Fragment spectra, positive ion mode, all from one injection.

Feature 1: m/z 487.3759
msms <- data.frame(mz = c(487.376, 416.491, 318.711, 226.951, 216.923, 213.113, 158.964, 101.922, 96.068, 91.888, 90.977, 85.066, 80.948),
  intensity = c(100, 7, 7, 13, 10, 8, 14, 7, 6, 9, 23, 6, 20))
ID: No annotation. tR 314 s.

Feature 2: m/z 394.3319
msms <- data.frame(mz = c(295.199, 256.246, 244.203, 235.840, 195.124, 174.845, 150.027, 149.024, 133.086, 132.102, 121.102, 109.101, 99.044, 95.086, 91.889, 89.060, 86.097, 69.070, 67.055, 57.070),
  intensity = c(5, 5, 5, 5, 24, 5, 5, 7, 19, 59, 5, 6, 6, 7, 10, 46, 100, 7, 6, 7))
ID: Ion C24H44NO3+, likely [M+H]+ of C24H43NO3; structure open. tR 397 s.
Peaks: 57.070: C4H9+ | 67.055: C5H7+ | 69.070: C5H9+ | 86.097: C5H12N+ | 95.086: C7H11+ | 99.044: C5H7O2+ | 109.101: C8H13+ | 121.102: C9H13+ | 132.102: C6H14NO2+

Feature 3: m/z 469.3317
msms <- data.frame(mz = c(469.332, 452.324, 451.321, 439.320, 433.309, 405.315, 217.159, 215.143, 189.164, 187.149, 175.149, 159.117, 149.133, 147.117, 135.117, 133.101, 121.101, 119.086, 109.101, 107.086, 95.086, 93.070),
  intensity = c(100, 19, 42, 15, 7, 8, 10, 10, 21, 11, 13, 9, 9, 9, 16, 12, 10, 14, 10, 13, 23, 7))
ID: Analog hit: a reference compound | CC(=CCCC(C)C1CCC2(C)C3=CCC4C(C)(C)C(=O)CCC4(C)C3CCC12C)C(=O)O | [M+H]+ | delta +13.9793 | +O -H2. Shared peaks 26, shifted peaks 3. So [M+H]+ of C30H44O4. The formula is firmer than the structure. tR 291 s.
Peaks: 93.070: C7H9+ | 95.086: C7H11+ | 107.086: C8H11+ | 109.101: C8H13+ | 119.086: C9H11+ | 121.101: C9H13+ | 133.101: C10H13+ | 135.117: C10H15+ | 147.117: C11H15+ | 149.133: C11H17+ | 159.117: C12H15+ | 175.149: C13H19+ | 187.149: C14H19+ | 189.164: C14H21+ | 215.143: C15H19O+ | 217.159: C15H21O+ | 451.321: C30H43O3+ (loss of H2O) | 469.332: C30H45O4+ precursor

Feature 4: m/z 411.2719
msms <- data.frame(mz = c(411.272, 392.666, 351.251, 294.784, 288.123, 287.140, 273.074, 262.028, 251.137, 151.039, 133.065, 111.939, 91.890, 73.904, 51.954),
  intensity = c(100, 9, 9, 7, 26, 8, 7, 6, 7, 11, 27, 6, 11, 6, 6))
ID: Unknown. tR 214 s.

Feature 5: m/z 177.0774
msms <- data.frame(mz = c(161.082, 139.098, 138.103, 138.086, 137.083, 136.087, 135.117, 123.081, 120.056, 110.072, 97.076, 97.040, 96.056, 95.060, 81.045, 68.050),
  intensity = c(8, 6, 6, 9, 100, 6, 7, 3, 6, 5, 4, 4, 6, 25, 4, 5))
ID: Ion formula C8H9N4O+; adduct and structure open. tR 441 s.
Peaks: 68.050: C4H6N+ | 81.045: C4H5N2+ (loss of C4H4N2O) | 95.060: C5H7N2+ (loss of C3H2N2O) | 96.056: C4H6N3+ (loss of C4H3NO) | 110.072: C5H8N3+ (loss of C3HNO) | 120.056: C6H6N3+ (loss of C2H3NO)

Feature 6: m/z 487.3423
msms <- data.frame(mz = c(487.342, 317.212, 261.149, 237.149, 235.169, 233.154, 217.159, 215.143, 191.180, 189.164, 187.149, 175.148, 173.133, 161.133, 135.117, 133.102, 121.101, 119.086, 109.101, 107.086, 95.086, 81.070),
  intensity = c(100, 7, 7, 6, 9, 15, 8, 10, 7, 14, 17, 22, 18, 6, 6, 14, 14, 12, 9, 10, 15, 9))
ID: Level 3: related to the [M+H]+ ion of Enoxolone, CC1(C(=O)O)CCC2(C)CCC3(C)C(=C2C1)CC(=O)C1C2(C)CCC(O)C(C)(C)C2CCC13C, with +O (+15.9949 Da). (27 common, 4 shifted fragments) Formula C30H46O5, [M+H]+. Treat the relationship as a lead only. tR 293 s.
Peaks: 81.070: C6H9+ | 95.086: C7H11+ | 107.086: C8H11+ | 109.101: C8H13+ | 119.086: C9H11+ | 121.101: C9H13+ | 133.102: C10H13+ | 135.117: C10H15+ | 161.133: C12H17+ | 173.133: C13H17+ | 175.148: C13H19+ | 187.149: C14H19+ | 189.164: C14H21+ | 191.180: C14H23+ | 215.143: C15H19O+ | 217.159: C15H21O+ | 233.154: C15H21O2+ | 235.169: C15H23O2+ | 317.212: C20H29O3+ | 487.342: C30H47O5+ precursor

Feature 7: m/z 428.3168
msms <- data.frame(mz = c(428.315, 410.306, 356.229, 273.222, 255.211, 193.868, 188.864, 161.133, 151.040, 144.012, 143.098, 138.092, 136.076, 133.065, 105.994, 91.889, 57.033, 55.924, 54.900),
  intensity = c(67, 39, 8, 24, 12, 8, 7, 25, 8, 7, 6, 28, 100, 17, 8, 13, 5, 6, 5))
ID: Ion C27H42NO3+, likely [M+H]+ of C27H41NO3; structure open. tR 216 s.
Peaks: 57.033: C3H5O+ | 133.065: C9H9O+ | 136.076: C8H10NO+ | 138.092: C8H12NO+ | 151.040: C8H7O3+ | 161.133: C12H17+ | 255.211: C19H27+ | 273.222: C19H29O+ | 410.306: C27H40NO2+ (loss of H2O) | 428.315: C27H42NO3+ precursor
Structure candidates for C27H41NO3 [M+H]+, most likely first: Cc1cnc(C(C)C2C(O)CC3C4CCC5CC(O)CCC5(C)C4CCC32C)c(O)c1 (in silico) (17%) | none of these (83%)

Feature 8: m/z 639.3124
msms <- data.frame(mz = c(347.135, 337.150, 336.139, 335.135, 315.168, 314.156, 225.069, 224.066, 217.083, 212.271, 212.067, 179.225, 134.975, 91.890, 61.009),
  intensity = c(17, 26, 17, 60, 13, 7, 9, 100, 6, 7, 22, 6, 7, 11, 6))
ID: Not annotated. tR 268 s.

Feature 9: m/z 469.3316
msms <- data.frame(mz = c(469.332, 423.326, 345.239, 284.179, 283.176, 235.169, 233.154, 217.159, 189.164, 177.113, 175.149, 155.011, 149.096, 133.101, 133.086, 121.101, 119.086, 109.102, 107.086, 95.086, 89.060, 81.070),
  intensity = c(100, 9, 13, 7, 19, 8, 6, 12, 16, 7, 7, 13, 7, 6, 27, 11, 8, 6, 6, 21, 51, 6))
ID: Ion formula C30H45O4+; adduct and structure open. tR 356 s.
Peaks: 81.070: C6H9+ | 95.086: C7H11+ | 107.086: C8H11+ | 109.102: C8H13+ | 119.086: C9H11+ | 121.101: C9H13+ | 133.101: C10H13+ | 149.096: C10H13O+ | 175.149: C13H19+ | 189.164: C14H21+ | 217.159: C15H21O+ | 233.154: C15H21O2+ | 235.169: C15H23O2+ | 423.326: C29H43O2+ (loss of CH2O2) | 469.332: C30H45O4+ precursor
Structure candidates for C30H44O4 [M+H]+, most likely first: 3-oxoglycyrrhetinic acid, CC1(C(=O)O)CCC2(C)CCC3(C)C(=CC(=O)C4C5(C)CCC(=O)C(C)(C)C5CCC43C)C2C1 (12%) | CC1(C)CCC23CCC4(C)C(CCC5C6(C)C=C(O)C(=O)C(C)(C)C6CCC54C)C2C1OC3=O (4%) | Glabrolide, CC12CC(OC1=O)C1(C)CCC3(C)C(=CC(=O)C4C5(C)CCC(O)C(C)(C)C5CCC43C)C1C2 (4%) | none of these (80%)

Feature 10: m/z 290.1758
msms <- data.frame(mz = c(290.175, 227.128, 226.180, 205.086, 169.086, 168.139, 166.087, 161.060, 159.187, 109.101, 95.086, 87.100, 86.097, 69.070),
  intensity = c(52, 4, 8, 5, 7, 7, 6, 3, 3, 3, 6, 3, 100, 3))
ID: Ion formula C17H24NO3+; adduct and structure open. tR 282 s.
Peaks: 86.097: C5H12N+ | 95.086: C7H11+ | 166.087: C9H12NO2+ | 168.139: C10H18NO+ | 169.086: C9H13O3+ | 205.086: C12H13O3+ (loss of C5H11N) | 290.175: C17H24NO3+ precursor

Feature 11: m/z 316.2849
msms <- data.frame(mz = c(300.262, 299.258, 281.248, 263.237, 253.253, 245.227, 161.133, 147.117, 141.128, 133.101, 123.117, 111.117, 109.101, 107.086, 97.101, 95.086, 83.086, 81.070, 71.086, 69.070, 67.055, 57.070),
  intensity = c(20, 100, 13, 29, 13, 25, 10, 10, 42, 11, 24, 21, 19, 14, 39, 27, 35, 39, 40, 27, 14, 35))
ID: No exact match. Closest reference: Nephromopsic acid, CCCCCCCCCCCCCC1OC(=O)C(C)C1C(=O)O ([M+NH4]+ 344.2795), shifted by -27.9949 (-CO). (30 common, 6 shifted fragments) Formula C18H34O3, [M+NH4]+. The scaffold is a hypothesis. tR 365 s.
Peaks: 57.070: C4H9+ | 67.055: C5H7+ | 69.070: C5H9+ | 71.086: C5H11+ | 81.070: C6H9+ | 83.086: C6H11+ | 95.086: C7H11+ | 97.101: C7H13+ | 107.086: C8H11+ | 109.101: C8H13+ | 111.117: C8H15+ | 123.117: C9H15+ | 133.101: C10H13+ | 147.117: C11H15+ | 161.133: C12H17+ | 245.227: C18H29+ (loss of H9NO3) | 253.253: C17H33O+ (loss of CH5NO2) | 263.237: C18H31O+ (loss of 2 H2O + NH3) | 281.248: C18H33O2+ (loss of H2O + NH3) | 299.258: C18H35O3+ (loss of NH3)

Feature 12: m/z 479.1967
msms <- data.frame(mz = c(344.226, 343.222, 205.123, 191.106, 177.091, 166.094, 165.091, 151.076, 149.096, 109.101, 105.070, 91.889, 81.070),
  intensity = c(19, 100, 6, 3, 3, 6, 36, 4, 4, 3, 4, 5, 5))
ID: No annotation. tR 335 s.

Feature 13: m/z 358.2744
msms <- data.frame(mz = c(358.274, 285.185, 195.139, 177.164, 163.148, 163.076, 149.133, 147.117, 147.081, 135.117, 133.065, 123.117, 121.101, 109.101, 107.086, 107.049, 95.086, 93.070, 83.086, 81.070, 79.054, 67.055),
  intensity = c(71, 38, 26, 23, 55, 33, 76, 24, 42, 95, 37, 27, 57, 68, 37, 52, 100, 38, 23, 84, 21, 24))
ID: Formula only (level 4): C23H35NO2, [M+H]+. tR 342 s.
Peaks: 67.055: C5H7+ | 79.054: C6H7+ | 81.070: C6H9+ | 83.086: C6H11+ | 93.070: C7H9+ | 95.086: C7H11+ | 107.049: C7H7O+ | 107.086: C8H11+ | 109.101: C8H13+ | 121.101: C9H13+ | 123.117: C9H15+ | 133.065: C9H9O+ | 135.117: C10H15+ | 147.081: C10H11O+ | 147.117: C11H15+ | 149.133: C11H17+ | 163.076: C10H11O2+ | 163.148: C12H19+ | 177.164: C13H21+ | 195.139: C12H19O2+ | 285.185: C19H25O2+ (loss of C4H11N) | 358.274: C23H36NO2+ precursor

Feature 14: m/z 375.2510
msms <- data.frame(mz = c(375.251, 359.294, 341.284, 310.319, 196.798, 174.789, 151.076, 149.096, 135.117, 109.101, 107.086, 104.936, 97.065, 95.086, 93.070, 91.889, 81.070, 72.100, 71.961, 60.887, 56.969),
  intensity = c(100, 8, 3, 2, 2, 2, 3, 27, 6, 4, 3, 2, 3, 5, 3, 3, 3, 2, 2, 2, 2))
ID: Ion formula C21H36NaO4+; adduct and structure open. This ion alone may not settle the call. tR 343 s.
Peaks: 81.070: C6H9+ | 93.070: C7H9+ | 95.086: C7H11+ | 97.065: C6H9O+ | 107.086: C8H11+ | 109.101: C8H13+ | 135.117: C10H15+ | 149.096: C10H13O+ | 151.076: C9H11O2+ | 375.251: C21H36NaO4+ precursor

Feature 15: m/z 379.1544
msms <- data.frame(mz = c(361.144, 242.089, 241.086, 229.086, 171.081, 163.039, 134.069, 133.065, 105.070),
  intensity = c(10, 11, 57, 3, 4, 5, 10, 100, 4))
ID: Ion formula C23H23O5+; adduct and structure open. tR 265 s.
Peaks: 133.065: C9H9O+ | 163.039: C9H7O3+ | 171.081: C12H11O+ | 241.086: C15H13O3+ | 361.144: C23H21O4+ (loss of H2O)

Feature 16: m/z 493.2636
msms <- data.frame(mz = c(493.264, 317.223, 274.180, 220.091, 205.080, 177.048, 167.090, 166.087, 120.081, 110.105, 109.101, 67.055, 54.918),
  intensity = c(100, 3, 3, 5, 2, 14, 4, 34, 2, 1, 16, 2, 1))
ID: Level 2: Lurasidone | C28H36N4O2S | [M+H]+ | O=C1C2C3CCC(C3)C2C(=O)N1CC1CCCCC1CN1CCN(c2nsc3ccccc23)CC1 The spectrum does not separate it from Oc1c2c(c(O)n1CC1CCCCC1CN1CCN(c3nsc4ccccc34)CC1)C1CCC2C1. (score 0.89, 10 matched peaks). tR 245 s.
Peaks: 67.055: C5H7+ | 109.101: C8H13+ | 120.081: C8H10N+ | 166.087: C9H12NO2+ | 177.048: C9H9N2S+ | 205.080: C11H13N2S+ | 220.091: C11H14N3S+ | 274.180: C17H24NO2+ | 317.223: C19H29N2O2+ | 493.264: C28H37N4O2S+ precursor

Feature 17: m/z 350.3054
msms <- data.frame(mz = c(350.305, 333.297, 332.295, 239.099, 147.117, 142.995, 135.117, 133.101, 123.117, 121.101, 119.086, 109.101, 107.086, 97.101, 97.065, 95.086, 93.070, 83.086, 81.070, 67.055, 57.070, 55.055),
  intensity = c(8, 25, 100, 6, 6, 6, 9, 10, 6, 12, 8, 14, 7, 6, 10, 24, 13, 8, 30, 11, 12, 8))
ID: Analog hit: FA 16:1 | [M+H-H2O]+ | delta +113.0841 | +C6H11NO. (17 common, 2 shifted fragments) Ion formula C22H40NO2+. The formula is firmer than the structure. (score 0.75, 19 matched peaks). tR 337 s.
Peaks: 55.055: C4H7+ | 57.070: C4H9+ | 67.055: C5H7+ | 81.070: C6H9+ | 83.086: C6H11+ | 93.070: C7H9+ | 95.086: C7H11+ | 97.065: C6H9O+ | 97.101: C7H13+ | 107.086: C8H11+ | 109.101: C8H13+ | 119.086: C9H11+ | 121.101: C9H13+ | 123.117: C9H15+ | 133.101: C10H13+ | 135.117: C10H15+ | 332.295: C22H38NO+ (loss of H2O) | 350.305: C22H40NO2+ precursor

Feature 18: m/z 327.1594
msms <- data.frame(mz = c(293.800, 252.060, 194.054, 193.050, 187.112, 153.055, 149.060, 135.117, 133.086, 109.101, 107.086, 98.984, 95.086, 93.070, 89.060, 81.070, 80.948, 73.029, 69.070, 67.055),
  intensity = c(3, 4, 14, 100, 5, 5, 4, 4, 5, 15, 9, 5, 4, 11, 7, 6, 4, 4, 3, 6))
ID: Ion formula C20H23O4+; adduct and structure open. tR 289 s.
Peaks: 67.055: C5H7+ | 81.070: C6H9+ | 93.070: C7H9+ | 95.086: C7H11+ | 107.086: C8H11+ | 109.101: C8H13+ | 153.055: C8H9O3+ | 187.112: C13H15O+ | 193.050: C10H9O4+

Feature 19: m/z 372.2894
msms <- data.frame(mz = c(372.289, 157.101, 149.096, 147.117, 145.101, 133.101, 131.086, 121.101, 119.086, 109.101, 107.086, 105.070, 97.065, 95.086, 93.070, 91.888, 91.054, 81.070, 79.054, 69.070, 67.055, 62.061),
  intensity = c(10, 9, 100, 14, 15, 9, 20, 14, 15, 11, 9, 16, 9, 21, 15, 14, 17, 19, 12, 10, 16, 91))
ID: Fragments are those of a N-acylethanolamine. Mass fits NAE 22:6, C24H37NO2, as [M+H]+. tR 355 s.
Peaks: 62.061: C2H8NO+ | 67.055: C5H7+ | 69.070: C5H9+ | 79.054: C6H7+ | 81.070: C6H9+ | 91.054: C7H7+ | 93.070: C7H9+ | 95.086: C7H11+ | 97.065: C6H9O+ | 105.070: C8H9+ | 107.086: C8H11+ | 109.101: C8H13+ | 119.086: C9H11+ | 121.101: C9H13+ | 131.086: C10H11+ | 133.101: C10H13+ | 145.101: C11H13+ | 147.117: C11H15+ | 149.096: C10H13O+ | 157.101: C12H13+ | 372.289: C24H38NO2+ precursor

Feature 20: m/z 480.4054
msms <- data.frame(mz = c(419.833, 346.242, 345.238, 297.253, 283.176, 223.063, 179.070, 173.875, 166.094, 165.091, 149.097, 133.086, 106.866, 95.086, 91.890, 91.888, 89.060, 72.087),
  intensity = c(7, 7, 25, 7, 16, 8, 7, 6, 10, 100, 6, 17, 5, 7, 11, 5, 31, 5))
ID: Ion formula C29H54NO4+; adduct and structure open. This ion alone may not settle the call. tR 386 s.
Peaks: 95.086: C7H11+ | 149.097: C10H13O+ | 165.091: C10H13O2+ | 179.070: C10H11O3+

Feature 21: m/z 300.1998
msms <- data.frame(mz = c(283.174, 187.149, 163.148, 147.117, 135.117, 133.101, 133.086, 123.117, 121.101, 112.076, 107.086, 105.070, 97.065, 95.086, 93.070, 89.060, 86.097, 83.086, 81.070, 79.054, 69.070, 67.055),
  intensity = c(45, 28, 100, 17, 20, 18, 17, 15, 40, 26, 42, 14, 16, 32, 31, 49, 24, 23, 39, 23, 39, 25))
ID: Ion formula C16H30NO2S+; adduct and structure open. tR 246 s.
Peaks: 67.055: C5H7+ | 69.070: C5H9+ | 79.054: C6H7+ | 81.070: C6H9+ | 83.086: C6H11+ | 86.097: C5H12N+ | 93.070: C7H9+ | 95.086: C7H11+ | 97.065: C6H9O+ | 105.070: C8H9+ | 107.086: C8H11+ | 112.076: C6H10NO+ | 121.101: C9H13+ | 123.117: C9H15+ | 133.101: C10H13+ | 135.117: C10H15+ | 147.117: C11H15+ | 163.148: C12H19+ | 187.149: C14H19+ | 283.174: C16H27O2S+ (loss of NH3)

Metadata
Sample origin: Homo sapiens
Acquired on: Q Exactive
Preparation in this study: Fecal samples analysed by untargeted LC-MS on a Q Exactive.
Material: feces
Clinical group: inflammatory bowel disease
Dataset: IBD Stool Samples Metabolomics
Tags: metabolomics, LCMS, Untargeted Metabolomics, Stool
